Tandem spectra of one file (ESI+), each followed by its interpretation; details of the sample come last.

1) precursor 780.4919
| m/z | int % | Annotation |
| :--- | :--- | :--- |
| 763.4607 | 5 | C43H63N4O8+ (NH3 lost) |
| 735.4700 | 43 | C42H63N4O7+ (CH3NO lost) |
| 616.3906 | 9 | C41H50N3O2+ |
| 588.4059 | 13 | C38H54NO4+ |
| 565.3796 | 5 |  |
| 516.3868 | 24 |  |
| 501.6906 | 5 |  |
| 499.7972 | 5 |  |
| 498.3772 | 13 |  |
| 471.3574 | 7 | C29H47N2O3+ |
| 403.2946 | 16 | C24H39N2O3+ |
| 401.2410 | 10 |  |
| 374.8519 | 5 |  |
| 373.2493 | 11 | C22H33N2O3+ |
| 305.1862 | 25 | C17H25N2O3+ |
| 288.1594 | 10 | C17H22NO3+ |
| 256.2277 | 13 | C15H30NO2+ |
| 252.1439 | 47 | C10H22NO6+ |
| 234.1493 | 9 | C14H20NO2+ |
| 220.0956 | 6 |  |
| 188.1434 | 65 | C13H18N+ |
| 184.0732 | 18 | C9H12O4+• |
| 120.0807 | 100 | C8H10N+ |
| 118.0862 | 12 | C5H12NO2+ |
| 105.0696 | 7 | C8H9+ |
| 86.0965 | 20 | C5H12N+ |
Annotation: Ion C43H66N5O8+, likely [M+NH4]+ of C43H62N4O8; structure open. Class: Peptidomimetics. (p = 0.93). tR 456 s.

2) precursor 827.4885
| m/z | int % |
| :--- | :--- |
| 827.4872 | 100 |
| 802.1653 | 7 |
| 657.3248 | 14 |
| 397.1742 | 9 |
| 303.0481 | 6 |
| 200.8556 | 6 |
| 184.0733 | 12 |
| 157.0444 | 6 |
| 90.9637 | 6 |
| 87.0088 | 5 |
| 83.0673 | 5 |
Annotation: Unknown. tR 527 s.

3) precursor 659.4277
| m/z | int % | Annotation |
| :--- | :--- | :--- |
| 251.1790 | 10 | C19H23+ |
| 249.1635 | 4 |  |
| 237.1628 | 4 |  |
| 221.1329 | 6 | C17H17+ |
| 213.1270 | 6 | C15H17O+ |
| 209.1322 | 7 | C16H17+ |
| 207.1173 | 5 | C16H15+ |
| 197.1323 | 5 | C15H17+ |
| 195.1167 | 9 | C15H15+ |
| 185.1323 | 10 | C14H17+ |
| 183.1167 | 4 | C14H15+ |
| 169.1014 | 4 | C13H13+ |
| 161.0963 | 8 | C11H13O+ |
| 159.1163 | 6 | C12H15+ |
| 159.0810 | 5 | C11H11O+ |
| 157.1012 | 7 | C12H13+ |
| 149.0961 | 8 | C10H13O+ |
| 147.0804 | 5 | C10H11O+ |
| 145.1014 | 8 | C11H13+ |
| 143.0854 | 6 | C11H11+ |
| 135.0802 | 11 | C9H11O+ |
| 133.1012 | 5 | C10H13+ |
| 131.0851 | 6 | C10H11+ |
| 121.1012 | 8 | C9H13+ |
| 121.0644 | 4 |  |
| 119.0854 | 15 | C9H11+ |
| 109.1012 | 100 | C8H13+ |
| 107.0852 | 7 | C8H11+ |
| 105.0702 | 7 | C8H9+ |
| 95.0852 | 5 | C7H11+ |
| 95.0493 | 4 | C6H7O+ |
| 93.0699 | 5 | C7H9+ |
| 81.0700 | 4 | C6H9+ |
Annotation: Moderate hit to Fucoxanthin, CC1(C)CC(O)CC2(C)OC12CC(=O)C(C)=CC=CC(C)=CC=CC=C(C)C=CC=C(C)C=C=C1C(C)(C)CC(OC(C)=O)CC1(C)O; C42H58O6 as [M+H]+. The formula is firmer than the structure. tR 461 s.

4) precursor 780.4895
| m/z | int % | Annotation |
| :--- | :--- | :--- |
| 735.4681 | 37 | C42H63N4O7+ (CH3NO lost) |
| 616.3961 | 4 | C34H54N3O7+ |
| 588.4014 | 9 | C33H54N3O6+ |
| 499.3521 | 5 | C30H47N2O4+ |
| 471.3572 | 4 | C29H47N2O3+ |
| 403.2950 | 18 | C24H39N2O3+ |
| 401.2434 | 12 | C23H33N2O4+ |
| 386.2693 | 5 | C24H36NO3+ |
| 373.2482 | 14 | C22H33N2O3+ |
| 333.1807 | 7 | C18H25N2O4+ |
| 305.1857 | 32 | C17H25N2O3+ |
| 288.1591 | 10 | C17H22NO3+ |
| 256.2268 | 11 | C15H30NO2+ |
| 234.1487 | 7 | C14H20NO2+ |
| 220.0969 | 5 | C12H14NO3+ |
| 216.1385 | 6 | C14H18NO+ |
| 188.1432 | 52 | C13H18N+ |
| 120.0807 | 100 | C8H10N+ |
| 105.0698 | 6 | C8H9+ |
| 86.0965 | 15 | C5H12N+ |
Annotation: Ion C43H66N5O8+, likely [M+NH4]+ of C43H62N4O8; structure open. (p = 0.96). tR 453 s.

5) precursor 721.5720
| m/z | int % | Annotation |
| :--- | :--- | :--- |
| 703.5596 | 29 | C42H75N2O6+ (H2O lost) |
| 439.3932 | 6 | C31H51O+ |
| 397.3435 | 14 | C23H45N2O3+ |
| 380.3155 | 53 | C23H42NO3+ |
| 379.3325 | 21 | C23H43N2O2+ |
| 361.3206 | 8 | C23H41N2O+ |
| 352.2868 | 4 |  |
| 307.2282 | 6 |  |
| 289.2148 | 9 | C19H29O2+ |
| 265.2541 | 5 |  |
| 121.1012 | 4 | C9H13+ |
| 116.0705 | 32 | C5H10NO2+ |
| 115.0866 | 100 | C5H11N2O+ |
| 114.0552 | 4 | C5H8NO2+ |
| 97.1016 | 5 | C7H13+ |
| 95.0857 | 5 | C7H11+ |
| 83.0857 | 5 | C6H11+ |
Annotation: Best ion formula, uncertain: C42H77N2O7+. (p = 0.59). tR 475 s.

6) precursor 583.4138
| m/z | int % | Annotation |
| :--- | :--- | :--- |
| 209.1324 | 7 | C16H17+ |
| 203.1428 | 15 | C14H19O+ |
| 157.1011 | 9 | C12H13+ |
| 145.1007 | 5 | C11H13+ |
| 133.0647 | 29 | C9H9O+ |
| 127.1115 | 11 | C8H15O+ |
| 119.0853 | 7 | C9H11+ |
| 109.1011 | 100 | C8H13+ |
| 107.0854 | 5 | C8H11+ |
| 105.0698 | 5 | C8H9+ |
| 95.0853 | 5 | C7H11+ |
| 81.0698 | 4 | C6H9+ |
Annotation: The ion is C40H55O3+. (p = 1.00). tR 540 s.

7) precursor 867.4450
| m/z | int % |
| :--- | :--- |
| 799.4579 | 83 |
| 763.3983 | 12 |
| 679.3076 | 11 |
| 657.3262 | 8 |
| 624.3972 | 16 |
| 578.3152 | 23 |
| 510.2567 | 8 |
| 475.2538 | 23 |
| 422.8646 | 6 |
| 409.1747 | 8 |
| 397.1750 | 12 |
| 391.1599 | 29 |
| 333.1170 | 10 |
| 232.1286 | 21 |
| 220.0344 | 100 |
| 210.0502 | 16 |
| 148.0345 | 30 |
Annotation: Unknown. tR 465 s.

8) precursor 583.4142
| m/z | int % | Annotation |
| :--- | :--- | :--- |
| 209.1323 | 12 | C16H17+ |
| 201.1637 | 9 |  |
| 201.1271 | 12 | C14H17O+ |
| 199.1478 | 10 |  |
| 197.1321 | 26 | C15H17+ |
| 195.1168 | 14 | C15H15+ |
| 187.1488 | 13 | C14H19+ |
| 185.1326 | 10 | C14H17+ |
| 183.1169 | 18 | C14H15+ |
| 175.1479 | 18 | C13H19+ |
| 173.1322 | 33 | C13H17+ |
| 171.1168 | 20 | C13H15+ |
| 169.1012 | 12 | C13H13+ |
| 161.1323 | 13 | C12H17+ |
| 159.1169 | 36 | C12H15+ |
| 157.1015 | 32 | C12H13+ |
| 149.0961 | 8 |  |
| 147.1166 | 100 | C11H15+ |
| 145.1011 | 48 | C11H13+ |
| 143.0855 | 15 | C11H11+ |
| 137.0966 | 8 | C9H13O+ |
| 135.1168 | 17 | C10H15+ |
| 135.0802 | 11 | C9H11O+ |
| 133.1013 | 35 | C10H13+ |
| 131.0854 | 14 | C10H11+ |
| 125.0962 | 8 | C8H13O+ |
| 123.1166 | 10 | C9H15+ |
| 121.1012 | 25 | C9H13+ |
| 119.0855 | 75 | C9H11+ |
| 109.1012 | 33 | C8H13+ |
| 107.0855 | 52 | C8H11+ |
| 105.0697 | 22 | C8H9+ |
| 95.0855 | 24 | C7H11+ |
| 93.0699 | 21 | C7H9+ |
| 91.0544 | 14 |  |
| 81.0701 | 21 | C6H9+ |
Annotation: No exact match. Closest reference: Astaxanthin, CC(C=CC=C(C)C=CC1C(C)C(=O)C(=O)CC1(C)C)=CC=CC=C(C)C=CC=C(C)C=CC1C(C)C(=O)C(=O)CC1(C)C ([M+H]+ 597.3938), shifted by -13.9793 (+H2 -O). Formula C40H54O3, [M+H]+. Likely change: a carbonyl reduced to CH2. The scaffold is a hypothesis. tR 513 s.

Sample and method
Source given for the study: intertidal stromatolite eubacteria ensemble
MS platform: Q Exactive
Preparation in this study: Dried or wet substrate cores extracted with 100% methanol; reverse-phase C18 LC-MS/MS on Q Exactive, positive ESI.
Sample metadata: material: stromatolite substrate core; core depth: middle; setting: Middle of pool; method: C18 reverse phase, positive ESI, Q Exactive; time: day 1; extract: methanol (100%)
Data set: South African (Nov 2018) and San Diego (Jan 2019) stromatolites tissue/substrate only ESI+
